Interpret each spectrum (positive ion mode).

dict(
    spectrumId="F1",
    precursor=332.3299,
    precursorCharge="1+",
    peakList={119.085: (999, "C9H11+"), 332.330: (734, "C23H42N+ (precursor)"), 212.237: (224, "C14H30N+"), 91.054: (59, "C7H7+"), 117.069: 39, 240.267: 11}
)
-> The ion is C23H42N+. Estimated probability 1.00. Retention 326 s.

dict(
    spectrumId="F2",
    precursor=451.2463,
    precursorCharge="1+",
    peakList={217.122: (999, "C14H17O2+"), 287.163: (702, "C18H23O3+"), 259.169: (612, "C17H23O2+"), 189.127: (149, "C13H17O+"), 175.111: (118, "C12H15O+"), 202.098: 91, 216.114: 88, 166.098: 82, 423.251: (59, "C27H35O4+ (CO lost)"), 217.158: (51, "C15H21O+"), 244.145: 30, 199.111: 29, 165.091: 28, 241.157: 16, 151.075: 15, 245.117: 14, 173.096: 13, 451.240: 12, 231.174: 11}
)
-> Ion formula probably C28H35O5+. Estimated probability 0.65. Retention 335 s.

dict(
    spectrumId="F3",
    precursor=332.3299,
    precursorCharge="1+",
    peakList={332.330: (999, "C23H42N+ (precursor)"), 91.054: (383, "C7H7+"), 240.268: (243, "C16H34N+ (C7H8 lost)"), 119.085: (60, "C9H11+"), 212.237: 7}
)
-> Benzyl-dimethyl-tetradecylammonium, CCCCCCCCCCCCCC[N+](C)(C)Cc1ccccc1 or a close isomer (C23H42N, [M]+). Class: Benzene and substituted derivatives. Estimated probability 0.98. Retention 339 s.
Structure candidates for C23H42N [M]+, most likely first: Benzyl-dimethyl-tetradecylammonium, CCCCCCCCCCCCCC[N+](C)(C)Cc1ccccc1: 0.98; none of these: 0.02

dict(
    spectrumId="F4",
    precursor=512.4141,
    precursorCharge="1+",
    peakList={89.060: (999, "C4H9O2+"), 133.086: (865, "C6H13O3+"), 327.200: (532, "C14H31O8+"), 177.112: (217, "C8H17O4+"), 283.174: (45, "C12H27O7+"), 239.148: (44, "C10H23O6+"), 104.107: 30, 221.138: 27, 87.044: 26, 195.122: 14}
)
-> Ion C26H58NO8+, likely [M+NH4]+ of C26H54O8; structure open. Estimated probability 0.96. Retention 342 s.
Structure candidates for C26H54O8 [M+NH4]+, most likely first: Dodecylheptaglycol, CCCCCCCCCCCCOCCOCCOCCOCCOCCOCCOCCO: 0.30; CCCCCCCCCCC(C)OCCOCCOCCOCCOCCOCCOCCO (in silico): 0.05; none of these: 0.65

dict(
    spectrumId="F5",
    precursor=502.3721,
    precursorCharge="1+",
    peakList={89.060: 999, 121.064: (919, "C8H9O+"), 133.086: 757, 165.091: (588, "C10H13O2+"), 359.207: (543, "C18H31O7+"), 291.229: 317, 209.117: (260, "C12H17O3+"), 461.111: 202, 485.346: (195, "C27H49O7+ (NH3 lost)"), 177.112: 183, 147.080: (168, "C10H11O+"), 85.101: (167, "C6H13+"), 119.085: (136, "C9H11+"), 247.205: (130, "C17H27O+"), 93.070: (125, "C7H9+"), 135.080: (119, "C9H11O+"), 479.122: 64, 149.096: (61, "C10H13O+"), 190.123: (54, "C12H16NO+"), 415.181: 48, 163.111: (46, "C11H15O+"), 119.049: 37, 87.044: 35, 107.070: 35, 406.772: 34, 271.153: 30, 399.319: 30, 91.054: 26}
)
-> The ion is C27H52NO7+. Estimated probability 1.00. Retention 344 s.

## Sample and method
Organism: Homo sapiens
MS platform: Q Exactive
Clinical group: no disease reported
Material: tooth powder
Method: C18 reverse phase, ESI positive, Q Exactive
Extract: methanol-water (1:1)
Data set: phase2 1000 teeth
